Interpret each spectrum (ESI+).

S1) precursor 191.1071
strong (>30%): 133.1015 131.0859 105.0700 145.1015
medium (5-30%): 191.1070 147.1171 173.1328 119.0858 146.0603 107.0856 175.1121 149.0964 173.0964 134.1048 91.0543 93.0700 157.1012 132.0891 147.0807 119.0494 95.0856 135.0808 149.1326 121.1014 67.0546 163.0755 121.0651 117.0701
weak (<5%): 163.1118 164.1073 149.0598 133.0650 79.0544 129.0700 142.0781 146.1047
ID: Ion formula C12H15O2+; adduct and structure open. (p = 1.00). It comes off at 2.5 min.
Annotated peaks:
  67.0546 C5H7+
  79.0544 C6H7+
  91.0543 C7H7+
  93.0700 C7H9+
  95.0856 C7H11+
  105.0700 C8H9+
  107.0856 C8H11+
  117.0701 C9H9+
  119.0494 C8H7O+
  119.0858 C9H11+
  121.0651 C8H9O+
  121.1014 C9H13+
  131.0859 C10H11+
  133.0650 C9H9O+
  133.1015 C10H13+
  135.0808 C9H11O+
  145.1015 C11H13+
  147.0807 C10H11O+
  147.1171 C11H15+
  149.0598 C9H9O2+
  149.0964 C10H13O+
  163.0755 C10H11O2+
  163.1118 C11H15O+
  173.0964 C12H13O+
  191.1070 precursor

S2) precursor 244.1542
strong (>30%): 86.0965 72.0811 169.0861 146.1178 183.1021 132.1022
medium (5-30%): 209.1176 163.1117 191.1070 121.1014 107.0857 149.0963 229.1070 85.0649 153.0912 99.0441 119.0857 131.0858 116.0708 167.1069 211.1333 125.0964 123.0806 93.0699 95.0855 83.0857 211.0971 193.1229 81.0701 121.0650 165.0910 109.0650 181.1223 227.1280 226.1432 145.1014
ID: Ion formula C12H22NO4+; adduct and structure open. (p = 0.98). It comes off at 2.6 min.
Annotated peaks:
  81.0701 C6H9+
  83.0857 C6H11+
  85.0649 C5H9O+
  93.0699 C7H9+
  95.0855 C7H11+
  99.0441 C5H7O2+
  107.0857 C8H11+
  109.0650 C7H9O+
  119.0857 C9H11+
  121.0650 C8H9O+
  121.1014 C9H13+
  123.0806 C8H11O+
  125.0964 C8H13O+
  131.0858 C10H11+
  145.1014 C11H13+
  149.0963 C10H13O+
  153.0912 C9H13O2+
  163.1117 C11H15O+
  165.0910 C10H13O2+
  167.1069 C10H15O2+
  169.0861 C9H13O3+
  181.1223 C11H17O2+
  183.1021 C10H15O3+
  191.1070 C12H15O2+
  209.1176 C12H17O3+
  226.1432 C12H20NO3+
  227.1280 C12H19O4+

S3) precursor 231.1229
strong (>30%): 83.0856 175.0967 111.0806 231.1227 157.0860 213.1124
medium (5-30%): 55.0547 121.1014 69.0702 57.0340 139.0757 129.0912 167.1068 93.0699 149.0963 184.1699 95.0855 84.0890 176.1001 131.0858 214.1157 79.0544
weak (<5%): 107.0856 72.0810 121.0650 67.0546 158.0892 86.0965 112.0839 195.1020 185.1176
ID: Level 3: related to the [M+H]+ ion of Suberyl glycine, O=C(O)CCCCCCC(O)=NCC(=O)O, with +CH -N (-0.9952 Da). So [M+H]+ of C11H18O5. The scaffold is a hypothesis. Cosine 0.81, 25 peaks. It comes off at 2.6 min.
Annotated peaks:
  55.0547 C4H7+
  67.0546 C5H7+
  69.0702 C5H9+
  79.0544 C6H7+
  83.0856 C6H11+
  93.0699 C7H9+
  95.0855 C7H11+
  111.0806 C7H11O+
  121.0650 C8H9O+
  129.0912 C7H13O2+
  139.0757 C8H11O2+
  149.0963 C10H13O+
  157.0860 C8H13O3+
  167.1068 C10H15O2+
  175.0967 C8H15O4+
  185.1176 C10H17O3+
  195.1020 C11H15O3+
  213.1124 C11H17O4+
  231.1227 precursor

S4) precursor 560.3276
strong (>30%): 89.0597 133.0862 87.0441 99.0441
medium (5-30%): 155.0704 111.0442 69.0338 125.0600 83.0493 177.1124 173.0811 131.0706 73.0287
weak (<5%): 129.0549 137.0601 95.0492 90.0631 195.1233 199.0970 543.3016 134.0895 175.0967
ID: C24H50NO13+; most likely C24H46O13 as [M+NH4]+. No structure assigned. (p = 0.98). It comes off at 2.6 min.
Annotated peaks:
  69.0338 C4H5O+
  73.0287 C3H5O2+
  83.0493 C5H7O+
  87.0441 C4H7O2+
  89.0597 C4H9O2+
  99.0441 C5H7O2+
  111.0442 C6H7O2+
  125.0600 C7H9O2+
  129.0549 C6H9O3+
  131.0706 C6H11O3+
  133.0862 C6H13O3+
  137.0601 C8H9O2+
  155.0704 C8H11O3+
  173.0811 C8H13O4+
  177.1124 C8H17O4+

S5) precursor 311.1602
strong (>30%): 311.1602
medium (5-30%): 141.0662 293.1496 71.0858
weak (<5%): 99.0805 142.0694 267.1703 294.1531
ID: Ion C15H23N2O5+; neutral C15H22N2O5, RDBE 6; structure open. It comes off at 2.6 min.
Annotated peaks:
  71.0858 C5H11+
  99.0805 C6H11O+
  141.0662 C6H9N2O2+
  267.1703 C14H23N2O3+
  293.1496 C15H21N2O4+
  311.1602 precursor

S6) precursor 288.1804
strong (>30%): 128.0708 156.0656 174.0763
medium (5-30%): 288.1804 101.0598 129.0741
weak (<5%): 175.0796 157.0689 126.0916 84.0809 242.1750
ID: C14H26NO5+; most likely C14H25NO5 as [M+H]+. No structure assigned. Likely class: Carboxylic acids and derivatives. (p = 0.90). It comes off at 2.6 min.
Annotated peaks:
  101.0598 C5H9O2+
  128.0708 C6H10NO2+
  156.0656 C7H10NO3+
  174.0763 C7H12NO4+
  288.1804 precursor

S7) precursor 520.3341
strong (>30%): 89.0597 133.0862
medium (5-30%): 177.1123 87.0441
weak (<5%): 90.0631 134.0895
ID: Level 2: undecaethylene glycol | C22H46O12 | [M+NH4]+ | OCCOCCOCCOCCOCCOCCOCCOCCOCCOCCOCCO Stereochemistry is not determined. It comes off at 2.7 min.
Annotated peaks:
  87.0441 C4H7O2+
  89.0597 C4H9O2+ (*CCOCCO)
  133.0862 C6H13O3+ (*CCOCCOCCO)
  177.1123 C8H17O4+ (*CCOCCOCCOCCO)

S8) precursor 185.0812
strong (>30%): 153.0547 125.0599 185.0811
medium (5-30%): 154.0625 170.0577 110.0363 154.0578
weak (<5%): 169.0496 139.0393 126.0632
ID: C9H13O4+; most likely C9H12O4 as [M+H]+. No structure assigned. (p = 0.97). It comes off at 2.7 min.
Annotated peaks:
  125.0599 C7H9O2+
  153.0547 C8H9O3+
  154.0625 C8H10O3+•
  169.0496 C8H9O4+
  185.0811 precursor
Possible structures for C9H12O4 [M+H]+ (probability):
  0.28 3,4,5-Trimethoxyphenol, COc1cc(O)cc(OC)c1OC
  0.14 2,4,5-trimethoxyphenol, COc1cc(OC)c(OC)cc1O
  0.03 2,4,6-Trimethoxyphenol, COc1cc(OC)c(O)c(OC)c1
  0.55 other

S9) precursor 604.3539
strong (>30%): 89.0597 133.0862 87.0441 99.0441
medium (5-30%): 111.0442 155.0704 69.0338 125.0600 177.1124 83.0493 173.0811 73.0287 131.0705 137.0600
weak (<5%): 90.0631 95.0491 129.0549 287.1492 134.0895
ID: C26H54NO14+; most likely C26H50O14 as [M+NH4]+. No structure assigned. (p = 0.96). It comes off at 2.7 min.
Annotated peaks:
  69.0338 C4H5O+
  73.0287 C3H5O2+
  83.0493 C5H7O+
  87.0441 C4H7O2+
  89.0597 C4H9O2+
  95.0491 C6H7O+
  99.0441 C5H7O2+
  111.0442 C6H7O2+
  125.0600 C7H9O2+
  131.0705 C6H11O3+
  133.0862 C6H13O3+
  137.0600 C8H9O2+
  155.0704 C8H11O3+
  173.0811 C8H13O4+
  177.1124 C8H17O4+

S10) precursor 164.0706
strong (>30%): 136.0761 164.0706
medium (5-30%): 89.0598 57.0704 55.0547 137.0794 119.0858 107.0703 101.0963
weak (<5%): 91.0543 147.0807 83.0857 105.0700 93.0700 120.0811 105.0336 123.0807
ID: Ion formula C9H10NO2+; adduct and structure open. (p = 1.00). It comes off at 2.7 min.
Annotated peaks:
  55.0547 C4H7+
  91.0543 C7H7+
  136.0761 C8H10NO+
  164.0706 precursor
Possible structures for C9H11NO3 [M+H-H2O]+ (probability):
  0.15 Tyrosine, NC(Cc1ccc(O)cc1)C(=O)O
  0.85 other

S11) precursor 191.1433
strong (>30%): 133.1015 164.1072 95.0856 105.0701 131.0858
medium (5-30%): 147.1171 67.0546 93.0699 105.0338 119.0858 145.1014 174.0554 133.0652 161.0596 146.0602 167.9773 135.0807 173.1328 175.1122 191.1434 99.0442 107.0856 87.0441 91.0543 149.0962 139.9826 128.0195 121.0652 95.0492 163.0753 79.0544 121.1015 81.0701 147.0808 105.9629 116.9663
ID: Ion formula C13H19O+; adduct and structure open. (p = 1.00). It comes off at 2.7 min.
Annotated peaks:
  67.0546 C5H7+
  79.0544 C6H7+
  81.0701 C6H9+
  91.0543 C7H7+
  93.0699 C7H9+
  95.0492 C6H7O+
  95.0856 C7H11+
  105.0338 C7H5O+
  105.0701 C8H9+
  107.0856 C8H11+
  119.0858 C9H11+
  121.0652 C8H9O+
  121.1015 C9H13+
  131.0858 C10H11+
  133.0652 C9H9O+
  133.1015 C10H13+
  135.0807 C9H11O+
  145.1014 C11H13+
  147.0808 C10H11O+
  147.1171 C11H15+
  149.0962 C10H13O+
  173.1328 C13H17+
  175.1122 C12H15O+
  191.1434 precursor

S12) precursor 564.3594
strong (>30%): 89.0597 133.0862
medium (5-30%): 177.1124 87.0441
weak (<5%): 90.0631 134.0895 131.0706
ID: Level 2: dodecaethylene glycol | C24H50O13 | [M+NH4]+ | C(COCCOCCOCCOCCOCCOCCOCCO)OCCOCCOCCOCCO No standard was run, so an isomer is possible. Belongs to Organic oxygen compounds > Organooxygen compounds. It comes off at 2.7 min.
Annotated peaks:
  87.0441 C4H7O2+
  89.0597 C4H9O2+ (*CCOCCO)
  131.0706 C6H11O3+
  133.0862 C6H13O3+ (*CCOCCOCCO)
  177.1124 C8H17O4+ (*CCOCCOCCOCCO)

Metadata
Source: Homo sapiens
Mass spectrometer: Q Exactive
Study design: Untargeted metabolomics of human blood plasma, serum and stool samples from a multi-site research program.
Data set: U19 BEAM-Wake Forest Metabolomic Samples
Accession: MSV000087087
